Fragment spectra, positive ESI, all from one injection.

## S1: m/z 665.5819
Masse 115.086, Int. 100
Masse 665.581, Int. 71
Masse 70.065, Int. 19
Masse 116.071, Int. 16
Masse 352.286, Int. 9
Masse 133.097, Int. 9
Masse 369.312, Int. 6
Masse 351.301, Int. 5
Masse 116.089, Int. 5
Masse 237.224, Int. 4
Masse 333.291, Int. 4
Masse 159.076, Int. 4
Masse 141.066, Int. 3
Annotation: Assigned ions: 116.071 C5H10NO2+, 115.086 C5H11N2O+, 70.065 C4H8N+. Ion C40H77N2O5+, likely [M+H]+ of C40H76N2O5; structure open. Class: Carboxylic acids and derivatives. Confidence 0.98. tR 1065 s.
Chance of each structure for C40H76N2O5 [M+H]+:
  CCCCCCCCCCCCCC(CC(=O)NC(CCCN)C(=O)O)OC(=O)CCCCCCCCCC1CC1CCCCCC: 0.47
  CCCCCCCCCC=CCCCCCCCC(=O)OC(CCCCCCCC)CCCCCCC(=O)NC(CCCN)C(=O)O: 0.12
  CCCCCCC=CCCCCCCCC(=O)OC(CCCCCCCCCC)CCCCCCCC(=O)NC(CCCN)C(=O)O: 0.03
  something else: 0.38

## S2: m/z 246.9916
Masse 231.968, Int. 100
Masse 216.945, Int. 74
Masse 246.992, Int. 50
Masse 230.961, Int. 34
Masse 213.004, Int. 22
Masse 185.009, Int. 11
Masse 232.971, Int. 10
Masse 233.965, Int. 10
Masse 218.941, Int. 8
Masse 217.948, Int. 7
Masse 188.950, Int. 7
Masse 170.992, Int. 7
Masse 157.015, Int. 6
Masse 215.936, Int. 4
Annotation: Assigned ions: 230.961 C8H7O2S3+, 216.945 C7H5O2S3+, 213.004 C9H9O2S2+, 188.950 C6H5OS3+, 185.009 C8H9OS2+. [M+H]+ of C9H10O2S3; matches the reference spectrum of CSC1=CC(=O)C(SC)=C(SC)C1=O. Class: Organic oxygen compounds / Organooxygen compounds. tR 545 s.

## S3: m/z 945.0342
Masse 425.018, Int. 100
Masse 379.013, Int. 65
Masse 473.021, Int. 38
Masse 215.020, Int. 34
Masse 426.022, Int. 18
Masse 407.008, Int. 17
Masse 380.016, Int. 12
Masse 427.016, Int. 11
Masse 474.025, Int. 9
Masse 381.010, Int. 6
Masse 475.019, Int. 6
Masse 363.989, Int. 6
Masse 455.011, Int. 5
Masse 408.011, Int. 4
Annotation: No confident match or formula. tR 579 s.

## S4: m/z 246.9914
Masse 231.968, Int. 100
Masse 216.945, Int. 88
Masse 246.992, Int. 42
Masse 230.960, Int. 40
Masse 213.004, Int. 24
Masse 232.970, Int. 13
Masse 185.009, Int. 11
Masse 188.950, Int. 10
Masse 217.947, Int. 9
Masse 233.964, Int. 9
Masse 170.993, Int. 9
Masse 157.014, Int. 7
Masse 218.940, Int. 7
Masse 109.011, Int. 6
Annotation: Main product ions: 230.960 C8H7O2S3+, 216.945 C7H5O2S3+, 213.004 C9H9O2S2+, 188.950 C6H5OS3+, 185.009 C8H9OS2+. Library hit: CSC1=CC(=O)C(SC)=C(SC)C1=O; C9H10O2S3; [M+H]+. (Organic oxygen compounds > Organooxygen compounds). tR 543 s.

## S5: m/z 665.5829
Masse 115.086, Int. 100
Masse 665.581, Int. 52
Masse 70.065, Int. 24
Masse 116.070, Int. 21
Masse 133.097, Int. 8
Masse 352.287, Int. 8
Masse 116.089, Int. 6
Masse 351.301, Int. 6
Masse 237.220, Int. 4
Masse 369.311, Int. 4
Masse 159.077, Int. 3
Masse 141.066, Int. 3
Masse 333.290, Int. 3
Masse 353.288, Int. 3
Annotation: Main product ions: 116.070 C5H10NO2+, 115.086 C5H11N2O+, 70.065 C4H8N+. Ion C40H77N2O5+, likely [M+H]+ of C40H76N2O5; structure open. Class: Carboxylic acids and derivatives. Confidence 0.98. tR 1093 s.
Chance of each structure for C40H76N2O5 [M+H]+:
  CCCCCCCCCCCCCC(CC(=O)NC(CCCN)C(=O)O)OC(=O)CCCCCCCCCC1CC1CCCCCC: 0.47
  CCCCCCCCCC=CCCCCCCCC(=O)OC(CCCCCCCC)CCCCCCC(=O)NC(CCCN)C(=O)O: 0.12
  CCCCCCC=CCCCCCCCC(=O)OC(CCCCCCCCCC)CCCCCCCC(=O)NC(CCCN)C(=O)O: 0.03
  something else: 0.38

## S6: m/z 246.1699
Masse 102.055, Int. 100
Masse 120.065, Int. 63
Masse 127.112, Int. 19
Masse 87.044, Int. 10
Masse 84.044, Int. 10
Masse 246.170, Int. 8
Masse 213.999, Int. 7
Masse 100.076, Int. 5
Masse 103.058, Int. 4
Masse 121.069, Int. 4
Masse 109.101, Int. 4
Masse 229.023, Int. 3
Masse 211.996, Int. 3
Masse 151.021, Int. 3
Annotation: The ion is C12H24NO4+. Confidence 1.00. tR 457 s.

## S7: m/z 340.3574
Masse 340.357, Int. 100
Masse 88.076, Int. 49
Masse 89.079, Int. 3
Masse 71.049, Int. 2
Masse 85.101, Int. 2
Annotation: Peaks explained: 88.076 C4H10NO+, 71.049 C4H7O+. The ion is C22H46NO+. Confidence 0.92. tR 1100 s.
Chance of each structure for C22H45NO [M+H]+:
  4-octadecylmorpholine, CCCCCCCCCCCCCCCCCCN1CCOCC1: 0.12
  Docosanamide, CCCCCCCCCCCCCCCCCCCCCC(N)=O: 0.07
  4-(16-methylheptadecyl)morpholine, CC(C)CCCCCCCCCCCCCCCN1CCOCC1: 0.07
  something else: 0.74

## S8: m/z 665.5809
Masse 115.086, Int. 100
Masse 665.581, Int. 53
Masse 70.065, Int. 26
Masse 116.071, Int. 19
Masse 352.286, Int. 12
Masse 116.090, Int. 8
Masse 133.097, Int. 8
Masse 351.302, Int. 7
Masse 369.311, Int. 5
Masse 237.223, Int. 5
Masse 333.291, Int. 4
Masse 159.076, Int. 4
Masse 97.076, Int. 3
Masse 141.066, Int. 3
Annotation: Peaks explained: 116.071 C5H10NO2+, 115.086 C5H11N2O+, 70.065 C4H8N+. Ion C40H77N2O5+, likely [M+H]+ of C40H76N2O5; structure open. Class: Carboxylic acids and derivatives. Confidence 0.98. tR 1092 s.
Chance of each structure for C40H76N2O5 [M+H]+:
  CCCCCCCCCCCCCC(CC(=O)NC(CCCN)C(=O)O)OC(=O)CCCCCCCCCC1CC1CCCCCC: 0.47
  CCCCCCCCCC=CCCCCCCCC(=O)OC(CCCCCCCC)CCCCCCC(=O)NC(CCCN)C(=O)O: 0.12
  CCCCCCC=CCCCCCCCC(=O)OC(CCCCCCCCCC)CCCCCCCC(=O)NC(CCCN)C(=O)O: 0.03
  something else: 0.38

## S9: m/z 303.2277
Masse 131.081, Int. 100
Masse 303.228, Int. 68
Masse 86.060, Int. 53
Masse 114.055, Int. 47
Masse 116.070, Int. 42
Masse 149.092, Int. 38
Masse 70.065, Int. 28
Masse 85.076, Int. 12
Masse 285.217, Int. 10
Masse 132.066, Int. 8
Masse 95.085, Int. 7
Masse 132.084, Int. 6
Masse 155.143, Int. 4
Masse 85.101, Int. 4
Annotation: Peaks explained: 114.055 C5H8NO2+, 86.060 C4H8NO+. The ion is C15H31N2O4+. Confidence 0.99. tR 456 s.

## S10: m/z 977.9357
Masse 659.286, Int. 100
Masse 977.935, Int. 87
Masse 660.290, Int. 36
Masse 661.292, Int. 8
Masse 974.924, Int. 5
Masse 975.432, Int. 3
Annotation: No annotation. tR 940 s.

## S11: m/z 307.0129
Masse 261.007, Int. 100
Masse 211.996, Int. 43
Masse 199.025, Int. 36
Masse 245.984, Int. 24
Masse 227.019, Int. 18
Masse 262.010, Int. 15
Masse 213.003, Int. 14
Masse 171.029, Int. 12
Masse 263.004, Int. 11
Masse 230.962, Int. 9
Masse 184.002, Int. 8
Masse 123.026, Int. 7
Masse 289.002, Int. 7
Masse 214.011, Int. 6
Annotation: [M+H]+ of C11H14O4S3; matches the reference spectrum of CSc1c(O)c(SC)c(SC)c(O)c1CC(=O)O. tR 450 s.

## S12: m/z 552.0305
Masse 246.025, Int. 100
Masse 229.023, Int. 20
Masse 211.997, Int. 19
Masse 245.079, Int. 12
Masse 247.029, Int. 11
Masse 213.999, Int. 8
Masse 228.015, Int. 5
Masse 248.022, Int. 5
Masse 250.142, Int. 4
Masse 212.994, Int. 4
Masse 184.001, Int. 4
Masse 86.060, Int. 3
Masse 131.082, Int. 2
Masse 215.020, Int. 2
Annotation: Unassigned. tR 448 s.

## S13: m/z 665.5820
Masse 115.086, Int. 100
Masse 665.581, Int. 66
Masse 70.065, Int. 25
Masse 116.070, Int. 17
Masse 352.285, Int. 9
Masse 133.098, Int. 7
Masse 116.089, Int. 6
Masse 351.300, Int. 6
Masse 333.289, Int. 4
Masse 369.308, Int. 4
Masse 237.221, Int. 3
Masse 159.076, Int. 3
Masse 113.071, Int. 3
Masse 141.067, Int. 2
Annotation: Fragments: 352.285 C21H38NO3+, 116.070 C5H10NO2+, 115.086 C5H11N2O+, 70.065 C4H8N+. Ion C40H77N2O5+, likely [M+H]+ of C40H76N2O5; structure open. Class: Carboxylic acids and derivatives. Confidence 0.98. tR 1064 s.
Chance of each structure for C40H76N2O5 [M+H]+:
  CCCCCCCCCCCCCC(CC(=O)NC(CCCN)C(=O)O)OC(=O)CCCCCCCCCC1CC1CCCCCC: 0.47
  CCCCCCCCCC=CCCCCCCCC(=O)OC(CCCCCCCC)CCCCCCC(=O)NC(CCCN)C(=O)O: 0.12
  CCCCCCC=CCCCCCCCC(=O)OC(CCCCCCCCCC)CCCCCCCC(=O)NC(CCCN)C(=O)O: 0.03
  something else: 0.38

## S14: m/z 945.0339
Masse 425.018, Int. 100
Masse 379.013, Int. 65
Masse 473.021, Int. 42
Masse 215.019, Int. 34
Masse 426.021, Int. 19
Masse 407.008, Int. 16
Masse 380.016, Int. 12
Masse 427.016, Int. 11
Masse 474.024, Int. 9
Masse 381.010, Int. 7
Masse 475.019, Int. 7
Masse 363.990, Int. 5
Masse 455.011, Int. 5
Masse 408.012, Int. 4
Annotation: No confident match or formula. tR 578 s.

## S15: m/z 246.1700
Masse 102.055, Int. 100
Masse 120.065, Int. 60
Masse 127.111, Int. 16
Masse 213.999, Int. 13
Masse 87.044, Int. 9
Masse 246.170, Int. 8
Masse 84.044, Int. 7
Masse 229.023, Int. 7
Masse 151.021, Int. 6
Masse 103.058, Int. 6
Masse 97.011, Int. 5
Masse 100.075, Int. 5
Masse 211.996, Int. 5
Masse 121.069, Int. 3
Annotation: The ion is C12H24NO4+. Confidence 1.00. tR 456 s.

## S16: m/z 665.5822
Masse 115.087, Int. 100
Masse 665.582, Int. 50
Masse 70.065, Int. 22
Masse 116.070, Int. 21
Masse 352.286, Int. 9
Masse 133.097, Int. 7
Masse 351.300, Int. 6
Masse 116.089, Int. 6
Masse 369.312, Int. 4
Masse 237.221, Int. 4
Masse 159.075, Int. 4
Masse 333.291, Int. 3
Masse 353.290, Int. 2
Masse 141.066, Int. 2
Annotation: Fragment formulas: 352.286 C21H38NO3+, 351.300 C21H39N2O2+, 133.097 C5H13N2O2+, 116.070 C5H10NO2+, 115.087 C5H11N2O+, 70.065 C4H8N+. Ion C40H77N2O5+, likely [M+H]+ of C40H76N2O5; structure open. Class: Carboxylic acids and derivatives. Confidence 0.98. tR 1108 s.
Chance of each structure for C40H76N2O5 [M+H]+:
  CCCCCCCCCCCCCC(CC(=O)NC(CCCN)C(=O)O)OC(=O)CCCCCCCCCC1CC1CCCCCC: 0.47
  CCCCCCCCCC=CCCCCCCCC(=O)OC(CCCCCCCC)CCCCCCC(=O)NC(CCCN)C(=O)O: 0.12
  CCCCCCC=CCCCCCCCC(=O)OC(CCCCCCCCCC)CCCCCCCC(=O)NC(CCCN)C(=O)O: 0.03
  something else: 0.38

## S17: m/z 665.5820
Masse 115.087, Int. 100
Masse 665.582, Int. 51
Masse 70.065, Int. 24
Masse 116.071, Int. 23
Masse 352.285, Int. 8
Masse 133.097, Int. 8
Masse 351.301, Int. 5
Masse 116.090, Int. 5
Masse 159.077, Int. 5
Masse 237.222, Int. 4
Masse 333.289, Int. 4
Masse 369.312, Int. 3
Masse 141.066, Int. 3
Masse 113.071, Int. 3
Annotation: Main product ions: 352.285 C21H38NO3+, 351.301 C21H39N2O2+, 133.097 C5H13N2O2+, 116.071 C5H10NO2+, 115.087 C5H11N2O+, 70.065 C4H8N+. Ion C40H77N2O5+, likely [M+H]+ of C40H76N2O5; structure open. Class: Carboxylic acids and derivatives. Confidence 0.98. tR 1107 s.
Chance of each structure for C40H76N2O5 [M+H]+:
  CCCCCCCCCCCCCC(CC(=O)NC(CCCN)C(=O)O)OC(=O)CCCCCCCCCC1CC1CCCCCC: 0.47
  CCCCCCCCCC=CCCCCCCCC(=O)OC(CCCCCCCC)CCCCCCC(=O)NC(CCCN)C(=O)O: 0.12
  CCCCCCC=CCCCCCCCC(=O)OC(CCCCCCCCCC)CCCCCCCC(=O)NC(CCCN)C(=O)O: 0.03
  something else: 0.38

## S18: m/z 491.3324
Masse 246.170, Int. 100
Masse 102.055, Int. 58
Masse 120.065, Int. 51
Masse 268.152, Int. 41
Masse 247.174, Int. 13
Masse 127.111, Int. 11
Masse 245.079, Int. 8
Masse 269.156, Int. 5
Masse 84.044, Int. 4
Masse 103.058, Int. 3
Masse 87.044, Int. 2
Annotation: Fragment formulas: 246.170 C12H24NO4+, 102.055 C4H8NO2+. The ion is C24H47N2O8+. Confidence 0.98. tR 460 s.

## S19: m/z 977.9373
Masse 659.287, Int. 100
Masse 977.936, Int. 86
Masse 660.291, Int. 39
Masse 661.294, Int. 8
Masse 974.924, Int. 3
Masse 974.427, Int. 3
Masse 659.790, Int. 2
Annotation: Unassigned. tR 942 s.

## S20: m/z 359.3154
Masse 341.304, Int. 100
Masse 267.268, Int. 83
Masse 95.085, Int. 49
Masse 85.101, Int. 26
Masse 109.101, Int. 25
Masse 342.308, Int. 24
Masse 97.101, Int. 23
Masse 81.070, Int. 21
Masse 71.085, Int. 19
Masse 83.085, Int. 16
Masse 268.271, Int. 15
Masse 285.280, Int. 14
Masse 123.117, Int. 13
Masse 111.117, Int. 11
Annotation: The precursor loses H2O (water) to 341.304. C21H42O4, [M+H]+: MG 18:0 or an isomer (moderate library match). Belongs to monoacylglycerol. tR 970 s.

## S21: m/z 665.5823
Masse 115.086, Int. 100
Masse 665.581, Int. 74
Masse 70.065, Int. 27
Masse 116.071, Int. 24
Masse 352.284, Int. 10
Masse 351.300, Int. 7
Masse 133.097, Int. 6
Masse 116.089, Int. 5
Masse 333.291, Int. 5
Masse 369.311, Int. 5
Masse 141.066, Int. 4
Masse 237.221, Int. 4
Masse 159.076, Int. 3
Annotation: Assigned ions: 352.284 C21H38NO3+, 116.071 C5H10NO2+, 115.086 C5H11N2O+, 70.065 C4H8N+. Ion C40H77N2O5+, likely [M+H]+ of C40H76N2O5; structure open. Class: Carboxylic acids and derivatives. Confidence 0.98. tR 1080 s.
Chance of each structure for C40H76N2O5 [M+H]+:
  CCCCCCCCCCCCCC(CC(=O)NC(CCCN)C(=O)O)OC(=O)CCCCCCCCCC1CC1CCCCCC: 0.47
  CCCCCCCCCC=CCCCCCCCC(=O)OC(CCCCCCCC)CCCCCCC(=O)NC(CCCN)C(=O)O: 0.12
  CCCCCCC=CCCCCCCCC(=O)OC(CCCCCCCCCC)CCCCCCCC(=O)NC(CCCN)C(=O)O: 0.03
  something else: 0.38

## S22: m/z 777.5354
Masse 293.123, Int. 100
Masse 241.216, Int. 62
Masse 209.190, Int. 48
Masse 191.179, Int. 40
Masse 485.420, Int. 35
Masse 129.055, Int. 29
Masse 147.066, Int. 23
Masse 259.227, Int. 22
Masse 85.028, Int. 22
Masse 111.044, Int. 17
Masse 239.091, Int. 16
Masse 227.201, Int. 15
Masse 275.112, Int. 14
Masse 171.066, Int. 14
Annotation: Assigned ions: 293.123 C12H21O8+, 241.216 C15H29O2+, 209.190 C14H25O+. Ion C41H77O13+, likely [M+H]+ of C41H76O13; structure open. Confidence 0.98. tR 1073 s.

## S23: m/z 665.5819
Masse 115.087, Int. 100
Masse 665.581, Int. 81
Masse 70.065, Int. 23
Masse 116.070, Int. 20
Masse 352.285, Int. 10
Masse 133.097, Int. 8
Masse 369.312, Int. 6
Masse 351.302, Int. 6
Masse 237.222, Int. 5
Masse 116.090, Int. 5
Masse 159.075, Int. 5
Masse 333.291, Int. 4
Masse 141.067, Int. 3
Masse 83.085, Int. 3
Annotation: Peaks explained: 115.087 C5H11N2O+, 70.065 C4H8N+. Ion C40H77N2O5+, likely [M+H]+ of C40H76N2O5; structure open. Class: Carboxylic acids and derivatives. Confidence 0.98. tR 1078 s.
Chance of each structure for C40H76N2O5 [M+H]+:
  CCCCCCCCCCCCCC(CC(=O)NC(CCCN)C(=O)O)OC(=O)CCCCCCCCCC1CC1CCCCCC: 0.47
  CCCCCCCCCC=CCCCCCCCC(=O)OC(CCCCCCCC)CCCCCCC(=O)NC(CCCN)C(=O)O: 0.12
  CCCCCCC=CCCCCCCCC(=O)OC(CCCCCCCCCC)CCCCCCCC(=O)NC(CCCN)C(=O)O: 0.03
  something else: 0.38

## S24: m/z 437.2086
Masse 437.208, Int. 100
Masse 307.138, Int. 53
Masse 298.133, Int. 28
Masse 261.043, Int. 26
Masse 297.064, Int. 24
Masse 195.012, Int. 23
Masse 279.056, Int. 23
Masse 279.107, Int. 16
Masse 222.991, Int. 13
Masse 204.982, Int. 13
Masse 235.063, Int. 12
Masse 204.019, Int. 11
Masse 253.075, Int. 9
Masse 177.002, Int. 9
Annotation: Not annotated. tR 749 s.

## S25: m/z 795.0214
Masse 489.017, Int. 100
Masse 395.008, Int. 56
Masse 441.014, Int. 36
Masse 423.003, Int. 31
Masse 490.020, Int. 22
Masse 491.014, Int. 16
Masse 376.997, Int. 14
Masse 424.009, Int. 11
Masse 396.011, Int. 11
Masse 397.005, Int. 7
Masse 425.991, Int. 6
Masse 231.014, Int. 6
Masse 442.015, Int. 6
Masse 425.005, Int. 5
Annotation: No confident match or formula. tR 446 s.

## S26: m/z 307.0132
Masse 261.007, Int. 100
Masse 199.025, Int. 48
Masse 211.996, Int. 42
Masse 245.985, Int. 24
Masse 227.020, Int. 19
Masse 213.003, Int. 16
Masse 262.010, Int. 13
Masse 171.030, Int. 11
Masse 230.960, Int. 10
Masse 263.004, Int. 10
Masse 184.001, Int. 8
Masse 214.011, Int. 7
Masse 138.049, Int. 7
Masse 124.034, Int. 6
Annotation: Peaks explained: 261.007 C10H13O2S3+, 227.020 C10H11O2S2+, 213.003 C9H9O2S2+, 199.025 C9H11OS2+. [M+H]+ of C11H14O4S3; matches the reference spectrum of CSc1c(O)c(SC)c(SC)c(O)c1CC(=O)O. tR 449 s.

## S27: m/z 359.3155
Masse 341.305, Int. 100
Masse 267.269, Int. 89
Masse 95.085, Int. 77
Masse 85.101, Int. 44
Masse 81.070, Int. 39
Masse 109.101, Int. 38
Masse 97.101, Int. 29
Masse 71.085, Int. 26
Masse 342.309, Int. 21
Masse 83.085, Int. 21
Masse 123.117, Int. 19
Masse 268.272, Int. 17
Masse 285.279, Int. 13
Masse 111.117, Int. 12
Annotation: Fragment formulas: 341.305 C21H41O3+, 267.269 C18H35O+, 109.101 C8H13+, 95.085 C7H11+, 85.101 C6H13+, 81.070 C6H9+. MG 18:0, C21H42O4, [M+H]+ (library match). (monoacylglycerol). tR 973 s.

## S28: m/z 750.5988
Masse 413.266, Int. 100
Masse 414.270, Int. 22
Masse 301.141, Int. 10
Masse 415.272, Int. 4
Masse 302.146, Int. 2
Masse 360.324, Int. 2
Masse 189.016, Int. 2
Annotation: Unknown. tR 1067 s.

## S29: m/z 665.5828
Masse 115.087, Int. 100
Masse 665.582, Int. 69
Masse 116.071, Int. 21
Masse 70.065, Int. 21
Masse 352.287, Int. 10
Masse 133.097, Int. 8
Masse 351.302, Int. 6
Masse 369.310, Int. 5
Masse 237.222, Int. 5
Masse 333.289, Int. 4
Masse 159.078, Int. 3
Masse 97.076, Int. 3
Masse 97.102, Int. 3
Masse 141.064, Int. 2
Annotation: Fragments: 116.071 C5H10NO2+, 115.087 C5H11N2O+. Ion C40H77N2O5+, likely [M+H]+ of C40H76N2O5; structure open. Class: Carboxylic acids and derivatives. Confidence 0.98. tR 1077 s.
Chance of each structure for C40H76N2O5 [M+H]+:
  CCCCCCCCCCCCCC(CC(=O)NC(CCCN)C(=O)O)OC(=O)CCCCCCCCCC1CC1CCCCCC: 0.47
  CCCCCCCCCC=CCCCCCCCC(=O)OC(CCCCCCCC)CCCCCCC(=O)NC(CCCN)C(=O)O: 0.12
  CCCCCCC=CCCCCCCCC(=O)OC(CCCCCCCCCC)CCCCCCCC(=O)NC(CCCN)C(=O)O: 0.03
  something else: 0.38

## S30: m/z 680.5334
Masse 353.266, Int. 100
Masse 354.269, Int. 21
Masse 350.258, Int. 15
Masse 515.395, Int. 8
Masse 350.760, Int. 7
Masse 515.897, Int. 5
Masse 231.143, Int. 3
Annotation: Not annotated. tR 878 s.

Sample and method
Organism or sample type: Burkholderia cenocepacia
MS platform: impact II
Preparation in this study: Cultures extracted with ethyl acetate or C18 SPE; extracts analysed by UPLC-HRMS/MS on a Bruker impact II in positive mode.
Genotype: hmgA mutant (pyomelanin-producing)
Medium: M9 minimal medium
Method: positive mode, impact II
Strain: K56-2
Dataset: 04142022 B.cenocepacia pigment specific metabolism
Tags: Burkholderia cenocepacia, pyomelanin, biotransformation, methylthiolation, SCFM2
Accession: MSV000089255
